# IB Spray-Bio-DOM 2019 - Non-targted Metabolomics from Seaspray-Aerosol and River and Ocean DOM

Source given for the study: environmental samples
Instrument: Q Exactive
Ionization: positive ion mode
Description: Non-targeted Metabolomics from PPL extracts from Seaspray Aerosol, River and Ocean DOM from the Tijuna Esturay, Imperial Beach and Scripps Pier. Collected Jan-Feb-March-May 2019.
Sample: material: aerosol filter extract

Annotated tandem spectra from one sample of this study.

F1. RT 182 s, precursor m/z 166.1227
166.1228(100.00) (C10H16NO+ (precursor)), 151.0993(2.75) (C9H13NO+•), 149.0597(1.06), 148.1122(10.83) (C10H14N+ loss of H2O), 148.0751(2.29)
148.0390(1.11), 138.0913(2.26) (C8H12NO+ loss of C2H4), 138.0549(1.39), 137.0960(1.10) (C9H13O+ loss of CH3N), 137.0836(2.37) (C8H11NO+•)
135.0805(1.08) (C9H11O+ loss of CH5N), 132.0256(1.21), 124.0759(3.81) (C7H10NO+ loss of C3H6), 123.0802(1.40) (C8H11O+ loss of C2H5N), 123.0379(1.09)
121.1013(1.51), 121.0649(3.20) (C8H9O+ loss of C2H7N), 120.0890(1.36), 120.0807(0.95) (C8H10N+ loss of C2H6O), 110.0602(7.51) (C6H8NO+ loss of C4H8)
109.0648(2.52) (C7H9O+ loss of C3H7N), 108.0808(1.67) (C7H10N+ loss of C3H6O), 107.0856(3.27) (C8H11+ loss of C2H5NO), 107.0492(0.97) (C7H7O+ loss of C3H9N), 106.0654(1.17) (C7H8N+ loss of C3H8O)
96.0445(2.85) (C5H6NO+ loss of C5H10), 95.0492(3.77) (C6H7O+ loss of C4H9N), 93.0700(0.98) (C7H9+ loss of C3H7NO)
Interpretation: Composition C10H16NO+; not identified further.

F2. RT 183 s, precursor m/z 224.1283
224.1285(100.00) (C12H18NO3+ (precursor)), 206.1535(9.39), 206.1177(23.90) (C12H16NO2+ loss of H2O), 206.0822(3.06), 201.0436(3.73)
192.1381(5.26), 192.1012(2.94) (C11H14NO2+ loss of CH4O), 180.1019(4.81) (C10H14NO2+ loss of C2H4O), 178.1224(4.49) (C11H16NO+ loss of CH2O2), 165.0910(5.21) (C10H13O2+ loss of C2H5NO)
164.1072(71.04) (C10H14NO+ loss of C2H4O2), 147.0805(8.03) (C10H11O+ loss of C2H7NO2), 146.0966(22.53) (C10H12N+ loss of C2H6O3), 137.0964(2.86) (C9H13O+ loss of C3H5NO2), 136.0758(2.85) (C8H10NO+ loss of C4H8O2)
129.0700(3.14) (C10H9+ loss of C2H9NO3), 121.0649(5.07) (C8H9O+ loss of C4H9NO2), 120.0808(10.01) (C8H10N+ loss of C4H8O3), 119.0857(14.43) (C9H11+ loss of C3H7NO3), 105.0700(4.42) (C8H9+ loss of C4H9NO3)
98.0601(6.99) (C5H8NO+ loss of C7H10O2), 93.0700(4.46) (C7H9+ loss of C5H9NO3), 91.0543(7.21) (C7H7+ loss of C5H11NO3), 80.0497(3.77) (C5H6N+ loss of C7H12O3)
Interpretation: Composition C12H18NO3+; not identified further.

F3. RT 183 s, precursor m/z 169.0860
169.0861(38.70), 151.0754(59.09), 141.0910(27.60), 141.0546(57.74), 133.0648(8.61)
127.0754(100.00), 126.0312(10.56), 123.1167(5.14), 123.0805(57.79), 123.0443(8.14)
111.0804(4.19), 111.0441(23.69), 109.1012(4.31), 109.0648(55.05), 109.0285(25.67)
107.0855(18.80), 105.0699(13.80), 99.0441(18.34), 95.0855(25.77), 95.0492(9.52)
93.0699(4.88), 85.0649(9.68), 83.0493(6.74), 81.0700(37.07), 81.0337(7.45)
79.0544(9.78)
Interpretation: Unassigned.
